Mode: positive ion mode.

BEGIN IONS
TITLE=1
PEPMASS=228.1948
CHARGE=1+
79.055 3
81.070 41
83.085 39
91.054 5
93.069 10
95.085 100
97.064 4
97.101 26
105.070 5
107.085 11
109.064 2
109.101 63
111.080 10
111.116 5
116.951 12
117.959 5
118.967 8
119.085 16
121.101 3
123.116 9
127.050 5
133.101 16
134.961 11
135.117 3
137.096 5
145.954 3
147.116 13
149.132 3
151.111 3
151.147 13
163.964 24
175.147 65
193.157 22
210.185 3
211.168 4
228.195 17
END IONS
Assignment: Composition C13H26NO2+; not identified further. Likely class: Fatty Acyls. Elutes at 697 s.
Annotated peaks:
228.195 = precursor
193.157 = C13H21O+ loss of H2O + NH3
175.147 = C13H19+ loss of 2 H2O + NH3
151.147 = C11H19+ loss of C2H7NO2
147.116 = C11H15+ loss of C2H11NO2
133.101 = C10H13+ loss of C3H13NO2
123.116 = C9H15+
119.085 = C9H11+
111.116 = C8H15+
111.080 = C7H11O+
109.101 = C8H13+
107.085 = C8H11+
105.070 = C8H9+
97.101 = C7H13+
97.064 = C6H9O+
95.085 = C7H11+
93.069 = C7H9+
91.054 = C7H7+
83.085 = C6H11+
81.070 = C6H9+

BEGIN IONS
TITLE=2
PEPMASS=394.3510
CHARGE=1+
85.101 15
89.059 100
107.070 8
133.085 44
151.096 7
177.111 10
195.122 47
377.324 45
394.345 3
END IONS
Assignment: Ion C21H48NO5+, likely [M+NH4]+ of C21H44O5; structure open. Likely class: Organooxygen compounds. Elutes at 667 s.
Possible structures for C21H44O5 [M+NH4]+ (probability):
2-[2-[2-(2-tridecoxyethoxy)ethoxy]ethoxy]ethanol, CCCCCCCCCCCCCOCCOCCOCCOCCO 13%
2-[2-[2-(2-tridecan-7-yloxyethoxy)ethoxy]ethoxy]ethanol, CCCCCCC(CCCCCC)OCCOCCOCCOCCO 6%
CCCCCCCCCCCC(C)OCCOCCOCCOCCO (in silico) 4%
none of these 77%
Annotated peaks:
377.324 = C21H45O5+ loss of NH3
195.122 = C8H19O5+
151.096 = C6H15O4+
107.070 = C4H11O3+
85.101 = C6H13+

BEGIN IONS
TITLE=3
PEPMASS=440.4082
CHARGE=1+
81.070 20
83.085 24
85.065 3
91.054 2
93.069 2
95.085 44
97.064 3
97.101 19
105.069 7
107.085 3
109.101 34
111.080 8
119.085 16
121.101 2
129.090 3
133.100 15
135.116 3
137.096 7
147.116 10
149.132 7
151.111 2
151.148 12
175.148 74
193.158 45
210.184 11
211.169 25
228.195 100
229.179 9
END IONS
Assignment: Best formula C27H53NO3 as [M+H]+; not identified further. Elutes at 775 s.
Annotated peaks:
229.179 = C13H25O3+
228.195 = C13H26NO2+
211.169 = C13H23O2+
210.184 = C13H24NO+
193.158 = C13H21O+
175.148 = C13H19+
151.148 = C11H19+
149.132 = C11H17+
147.116 = C11H15+
137.096 = C9H13O+
133.100 = C10H13+
119.085 = C9H11+
111.080 = C7H11O+
109.101 = C8H13+
105.069 = C8H9+
97.101 = C7H13+
95.085 = C7H11+
83.085 = C6H11+
81.070 = C6H9+

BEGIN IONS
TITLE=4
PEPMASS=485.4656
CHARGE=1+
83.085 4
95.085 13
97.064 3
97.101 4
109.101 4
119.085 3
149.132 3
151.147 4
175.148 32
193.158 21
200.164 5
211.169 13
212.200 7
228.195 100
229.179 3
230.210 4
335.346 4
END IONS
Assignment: Level 4: C29H60N2O3 | [M+H]+. Elutes at 769 s.
Annotated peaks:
230.210 = C13H28NO2+
228.195 = C13H26NO2+
212.200 = C13H26NO+
211.169 = C13H23O2+
200.164 = C11H22NO2+
193.158 = C13H21O+
175.148 = C13H19+
151.147 = C11H19+
97.101 = C7H13+
95.085 = C7H11+

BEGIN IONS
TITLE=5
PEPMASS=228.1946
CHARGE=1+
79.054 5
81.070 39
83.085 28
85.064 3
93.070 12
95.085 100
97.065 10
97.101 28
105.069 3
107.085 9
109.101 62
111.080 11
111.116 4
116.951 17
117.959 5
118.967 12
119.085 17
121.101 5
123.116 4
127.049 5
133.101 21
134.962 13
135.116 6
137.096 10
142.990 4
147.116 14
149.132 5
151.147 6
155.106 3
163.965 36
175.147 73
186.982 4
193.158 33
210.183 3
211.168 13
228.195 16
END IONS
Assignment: Composition C13H26NO2+; not identified further. Likely class: Fatty Acyls. Elutes at 717 s.
Annotated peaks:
228.195 = precursor
211.168 = C13H23O2+ loss of NH3
193.158 = C13H21O+ loss of H2O + NH3
175.147 = C13H19+ loss of 2 H2O + NH3
151.147 = C11H19+ loss of C2H7NO2
149.132 = C11H17+ loss of C2H9NO2
147.116 = C11H15+ loss of C2H11NO2
135.116 = C10H15+ loss of C3H11NO2
133.101 = C10H13+ loss of C3H13NO2
123.116 = C9H15+
121.101 = C9H13+
119.085 = C9H11+
111.080 = C7H11O+
109.101 = C8H13+
107.085 = C8H11+
97.101 = C7H13+
97.065 = C6H9O+
95.085 = C7H11+
93.070 = C7H9+
83.085 = C6H11+
81.070 = C6H9+
79.054 = C6H7+

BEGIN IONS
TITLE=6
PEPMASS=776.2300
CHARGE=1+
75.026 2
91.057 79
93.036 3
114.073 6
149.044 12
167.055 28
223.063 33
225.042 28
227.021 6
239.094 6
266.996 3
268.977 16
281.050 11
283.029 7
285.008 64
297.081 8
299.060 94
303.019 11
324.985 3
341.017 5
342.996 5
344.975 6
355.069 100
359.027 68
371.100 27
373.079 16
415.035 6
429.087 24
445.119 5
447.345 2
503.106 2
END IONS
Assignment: No annotation. Elutes at 755 s.

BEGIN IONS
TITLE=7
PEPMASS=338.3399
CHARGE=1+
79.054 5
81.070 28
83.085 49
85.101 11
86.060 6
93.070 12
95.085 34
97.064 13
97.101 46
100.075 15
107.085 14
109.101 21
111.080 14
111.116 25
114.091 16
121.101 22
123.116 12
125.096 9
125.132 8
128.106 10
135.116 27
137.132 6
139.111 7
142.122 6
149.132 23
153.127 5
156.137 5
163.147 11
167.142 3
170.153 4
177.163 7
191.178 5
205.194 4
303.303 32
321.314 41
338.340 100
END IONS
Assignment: Composition C22H44NO+; not identified further. Likely class: Fatty Acyls. Possibly formed in the source. Elutes at 751 s.
Annotated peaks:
338.340 = precursor
321.314 = C22H41O+ loss of NH3
303.303 = C22H39+ loss of H2O + NH3
177.163 = C13H21+
170.153 = C10H20NO+
167.142 = C11H19O+
163.147 = C12H19+
156.137 = C9H18NO+
153.127 = C10H17O+
149.132 = C11H17+
142.122 = C8H16NO+
139.111 = C9H15O+
137.132 = C10H17+
135.116 = C10H15+
128.106 = C7H14NO+
125.132 = C9H17+
125.096 = C8H13O+
123.116 = C9H15+
121.101 = C9H13+
114.091 = C6H12NO+
111.116 = C8H15+
111.080 = C7H11O+
109.101 = C8H13+
107.085 = C8H11+
100.075 = C5H10NO+
97.101 = C7H13+
97.064 = C6H9O+
95.085 = C7H11+
93.070 = C7H9+
86.060 = C4H8NO+
85.101 = C6H13+
83.085 = C6H11+
81.070 = C6H9+
79.054 = C6H7+

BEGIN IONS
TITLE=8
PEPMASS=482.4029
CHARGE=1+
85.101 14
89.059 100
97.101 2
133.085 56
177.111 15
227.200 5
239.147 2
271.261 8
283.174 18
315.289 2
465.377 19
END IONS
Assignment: Ion C25H56NO7+, likely [M+NH4]+ of C25H52O7; structure open. Likely class: Organooxygen compounds. Elutes at 666 s.
Possible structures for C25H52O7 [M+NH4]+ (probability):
CCCCCCCCCCCCCOCCOCCOCCOCCOCCOCCO 30%
CC(C)CCCCCCCCCCOCCOCCOCCOCCOCCOCCO 9%
none of these 61%
Annotated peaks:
465.377 = C25H53O7+ loss of NH3
283.174 = C12H27O7+
227.200 = C14H27O2+
85.101 = C6H13+

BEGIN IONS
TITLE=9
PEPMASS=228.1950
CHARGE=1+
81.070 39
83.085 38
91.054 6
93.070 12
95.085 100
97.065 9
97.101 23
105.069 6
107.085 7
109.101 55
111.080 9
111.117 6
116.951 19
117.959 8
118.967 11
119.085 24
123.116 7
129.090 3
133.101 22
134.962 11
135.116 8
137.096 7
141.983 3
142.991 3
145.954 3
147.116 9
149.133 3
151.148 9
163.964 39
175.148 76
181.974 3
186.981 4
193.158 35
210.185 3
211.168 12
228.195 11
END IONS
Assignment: Composition C13H26NO2+; not identified further. Likely class: Fatty Acyls. Elutes at 776 s.
Annotated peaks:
228.195 = precursor
211.168 = C13H23O2+ loss of NH3
193.158 = C13H21O+ loss of H2O + NH3
175.148 = C13H19+ loss of 2 H2O + NH3
151.148 = C11H19+ loss of C2H7NO2
147.116 = C11H15+ loss of C2H11NO2
135.116 = C10H15+ loss of C3H11NO2
133.101 = C10H13+ loss of C3H13NO2
123.116 = C9H15+
119.085 = C9H11+
111.117 = C8H15+
111.080 = C7H11O+
109.101 = C8H13+
107.085 = C8H11+
105.069 = C8H9+
97.101 = C7H13+
97.065 = C6H9O+
95.085 = C7H11+
93.070 = C7H9+
91.054 = C7H7+
83.085 = C6H11+
81.070 = C6H9+

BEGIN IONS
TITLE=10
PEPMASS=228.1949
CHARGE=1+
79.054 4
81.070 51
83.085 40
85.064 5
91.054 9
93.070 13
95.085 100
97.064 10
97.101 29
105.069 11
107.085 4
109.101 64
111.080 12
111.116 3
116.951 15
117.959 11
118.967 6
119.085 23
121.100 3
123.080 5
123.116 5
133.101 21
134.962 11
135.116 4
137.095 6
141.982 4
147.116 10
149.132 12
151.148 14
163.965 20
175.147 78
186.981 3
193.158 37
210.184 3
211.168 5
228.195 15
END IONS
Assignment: Composition C13H26NO2+; not identified further. Likely class: Fatty Acyls. Elutes at 706 s.
Annotated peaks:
228.195 = precursor
211.168 = C13H23O2+ loss of NH3
193.158 = C13H21O+ loss of H2O + NH3
175.147 = C13H19+ loss of 2 H2O + NH3
151.148 = C11H19+ loss of C2H7NO2
149.132 = C11H17+ loss of C2H9NO2
147.116 = C11H15+ loss of C2H11NO2
133.101 = C10H13+ loss of C3H13NO2
123.116 = C9H15+
123.080 = C8H11O+
119.085 = C9H11+
111.080 = C7H11O+
109.101 = C8H13+
107.085 = C8H11+
105.069 = C8H9+
97.101 = C7H13+
97.064 = C6H9O+
95.085 = C7H11+
93.070 = C7H9+
91.054 = C7H7+
85.064 = C5H9O+
83.085 = C6H11+
81.070 = C6H9+

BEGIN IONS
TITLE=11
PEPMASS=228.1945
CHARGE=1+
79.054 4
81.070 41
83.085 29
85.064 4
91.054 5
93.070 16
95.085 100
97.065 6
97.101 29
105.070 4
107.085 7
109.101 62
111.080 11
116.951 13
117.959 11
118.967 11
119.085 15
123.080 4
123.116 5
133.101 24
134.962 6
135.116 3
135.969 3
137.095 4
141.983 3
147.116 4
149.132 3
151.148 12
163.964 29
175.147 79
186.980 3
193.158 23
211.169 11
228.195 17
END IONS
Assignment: Composition C13H26NO2+; not identified further. Likely class: Fatty Acyls. Elutes at 711 s.
Annotated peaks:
228.195 = precursor
211.169 = C13H23O2+ loss of NH3
193.158 = C13H21O+ loss of H2O + NH3
175.147 = C13H19+ loss of 2 H2O + NH3
151.148 = C11H19+ loss of C2H7NO2
147.116 = C11H15+ loss of C2H11NO2
133.101 = C10H13+ loss of C3H13NO2
123.116 = C9H15+
123.080 = C8H11O+
119.085 = C9H11+
111.080 = C7H11O+
109.101 = C8H13+
107.085 = C8H11+
105.070 = C8H9+
97.101 = C7H13+
97.065 = C6H9O+
95.085 = C7H11+
93.070 = C7H9+
91.054 = C7H7+
85.064 = C5H9O+
83.085 = C6H11+
81.070 = C6H9+

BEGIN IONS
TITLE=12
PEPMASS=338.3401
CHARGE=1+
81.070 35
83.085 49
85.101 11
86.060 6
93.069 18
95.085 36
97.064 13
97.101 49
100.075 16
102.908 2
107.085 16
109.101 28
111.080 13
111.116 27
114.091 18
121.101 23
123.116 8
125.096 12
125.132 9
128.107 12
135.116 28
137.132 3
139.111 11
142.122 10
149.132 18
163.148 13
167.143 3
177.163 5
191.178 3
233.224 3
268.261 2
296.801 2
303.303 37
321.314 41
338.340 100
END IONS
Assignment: Ion C22H44NO+, likely [M+H]+ of C22H43NO; structure open. Likely class: Fatty Acyls. Elutes at 757 s.
Annotated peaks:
338.340 = precursor
321.314 = C22H41O+ loss of NH3
303.303 = C22H39+ loss of H2O + NH3
177.163 = C13H21+
167.143 = C11H19O+
163.148 = C12H19+
149.132 = C11H17+
142.122 = C8H16NO+
139.111 = C9H15O+
137.132 = C10H17+
135.116 = C10H15+
128.107 = C7H14NO+
125.132 = C9H17+
125.096 = C8H13O+
123.116 = C9H15+
121.101 = C9H13+
114.091 = C6H12NO+
111.116 = C8H15+
111.080 = C7H11O+
109.101 = C8H13+
107.085 = C8H11+
100.075 = C5H10NO+
97.101 = C7H13+
97.064 = C6H9O+
95.085 = C7H11+
93.069 = C7H9+
86.060 = C4H8NO+
85.101 = C6H13+
83.085 = C6H11+
81.070 = C6H9+

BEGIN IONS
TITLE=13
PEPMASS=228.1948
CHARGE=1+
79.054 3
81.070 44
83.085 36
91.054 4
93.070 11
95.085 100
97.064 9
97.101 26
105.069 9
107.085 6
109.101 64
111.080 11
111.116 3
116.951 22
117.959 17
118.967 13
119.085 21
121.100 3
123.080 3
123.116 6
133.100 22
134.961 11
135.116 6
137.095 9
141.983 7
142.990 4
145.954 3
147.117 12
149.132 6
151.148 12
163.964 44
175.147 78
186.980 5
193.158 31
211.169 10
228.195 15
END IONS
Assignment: Composition C13H26NO2+; not identified further. Likely class: Fatty Acyls. Elutes at 766 s.
Annotated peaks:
228.195 = precursor
211.169 = C13H23O2+ loss of NH3
193.158 = C13H21O+ loss of H2O + NH3
175.147 = C13H19+ loss of 2 H2O + NH3
151.148 = C11H19+ loss of C2H7NO2
149.132 = C11H17+ loss of C2H9NO2
147.117 = C11H15+ loss of C2H11NO2
135.116 = C10H15+ loss of C3H11NO2
133.100 = C10H13+ loss of C3H13NO2
123.116 = C9H15+
119.085 = C9H11+
111.080 = C7H11O+
109.101 = C8H13+
107.085 = C8H11+
105.069 = C8H9+
97.101 = C7H13+
97.064 = C6H9O+
95.085 = C7H11+
93.070 = C7H9+
83.085 = C6H11+
81.070 = C6H9+

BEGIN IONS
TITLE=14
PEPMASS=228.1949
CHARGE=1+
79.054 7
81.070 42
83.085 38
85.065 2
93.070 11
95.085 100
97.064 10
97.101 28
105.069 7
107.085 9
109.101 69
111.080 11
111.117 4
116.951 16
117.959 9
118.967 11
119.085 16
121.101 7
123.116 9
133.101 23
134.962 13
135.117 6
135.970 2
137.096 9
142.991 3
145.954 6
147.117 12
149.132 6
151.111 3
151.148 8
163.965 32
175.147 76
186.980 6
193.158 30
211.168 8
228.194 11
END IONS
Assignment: Composition C13H26NO2+; not identified further. Likely class: Fatty Acyls. Elutes at 761 s.
Annotated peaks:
228.194 = precursor
211.168 = C13H23O2+ loss of NH3
193.158 = C13H21O+ loss of H2O + NH3
175.147 = C13H19+ loss of 2 H2O + NH3
151.148 = C11H19+ loss of C2H7NO2
149.132 = C11H17+ loss of C2H9NO2
147.117 = C11H15+ loss of C2H11NO2
135.117 = C10H15+ loss of C3H11NO2
133.101 = C10H13+ loss of C3H13NO2
123.116 = C9H15+
121.101 = C9H13+
119.085 = C9H11+
111.080 = C7H11O+
109.101 = C8H13+
107.085 = C8H11+
105.069 = C8H9+
97.101 = C7H13+
97.064 = C6H9O+
95.085 = C7H11+
93.070 = C7H9+
83.085 = C6H11+
81.070 = C6H9+
79.054 = C6H7+

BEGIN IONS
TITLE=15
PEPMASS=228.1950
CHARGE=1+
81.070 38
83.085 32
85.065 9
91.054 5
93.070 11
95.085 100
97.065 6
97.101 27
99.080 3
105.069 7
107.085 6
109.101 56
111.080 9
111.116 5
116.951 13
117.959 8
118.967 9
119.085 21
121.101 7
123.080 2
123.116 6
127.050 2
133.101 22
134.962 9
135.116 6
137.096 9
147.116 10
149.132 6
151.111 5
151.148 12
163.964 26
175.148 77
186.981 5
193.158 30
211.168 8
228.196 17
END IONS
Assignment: Composition C13H26NO2+; not identified further. Likely class: Fatty Acyls. Elutes at 771 s.
Annotated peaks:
228.196 = precursor
211.168 = C13H23O2+ loss of NH3
193.158 = C13H21O+ loss of H2O + NH3
175.148 = C13H19+ loss of 2 H2O + NH3
151.148 = C11H19+ loss of C2H7NO2
151.111 = C10H15O+ loss of C3H11NO
149.132 = C11H17+ loss of C2H9NO2
147.116 = C11H15+ loss of C2H11NO2
135.116 = C10H15+ loss of C3H11NO2
133.101 = C10H13+ loss of C3H13NO2
123.116 = C9H15+
121.101 = C9H13+
119.085 = C9H11+
111.116 = C8H15+
111.080 = C7H11O+
109.101 = C8H13+
107.085 = C8H11+
105.069 = C8H9+
97.101 = C7H13+
97.065 = C6H9O+
95.085 = C7H11+
93.070 = C7H9+
91.054 = C7H7+
85.065 = C5H9O+
83.085 = C6H11+
81.070 = C6H9+

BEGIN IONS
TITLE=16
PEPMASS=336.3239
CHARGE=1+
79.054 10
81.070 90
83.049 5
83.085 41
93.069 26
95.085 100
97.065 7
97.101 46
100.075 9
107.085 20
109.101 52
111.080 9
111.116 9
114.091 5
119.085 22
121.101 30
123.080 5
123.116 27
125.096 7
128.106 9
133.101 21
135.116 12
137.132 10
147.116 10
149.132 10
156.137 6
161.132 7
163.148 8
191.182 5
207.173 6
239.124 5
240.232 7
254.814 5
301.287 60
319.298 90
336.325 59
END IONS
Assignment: Composition C22H42NO+; not identified further. Elutes at 711 s.
Annotated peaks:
336.325 = precursor
319.298 = C22H39O+ loss of NH3
301.287 = C22H37+ loss of H2O + NH3
240.232 = C15H30NO+ loss of C7H12
207.173 = C14H23O+
163.148 = C12H19+
161.132 = C12H17+
156.137 = C9H18NO+
149.132 = C11H17+
147.116 = C11H15+
137.132 = C10H17+
135.116 = C10H15+
133.101 = C10H13+
128.106 = C7H14NO+
125.096 = C8H13O+
123.116 = C9H15+
123.080 = C8H11O+
121.101 = C9H13+
119.085 = C9H11+
114.091 = C6H12NO+
111.116 = C8H15+
111.080 = C7H11O+
109.101 = C8H13+
107.085 = C8H11+
100.075 = C5H10NO+
97.101 = C7H13+
97.065 = C6H9O+
95.085 = C7H11+
93.069 = C7H9+
83.085 = C6H11+
83.049 = C5H7O+
81.070 = C6H9+
79.054 = C6H7+

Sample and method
Source given for the study: environmental samples
Acquired on: Q Exactive
Sample metadata: material: soil dissolved organic matter; extract: solid phase extraction (PPL), methanol; method: C18 reverse phase, positive mode, Q Exactive; setting: Amazon rain-forest soil
Project: Soil DOM
Repository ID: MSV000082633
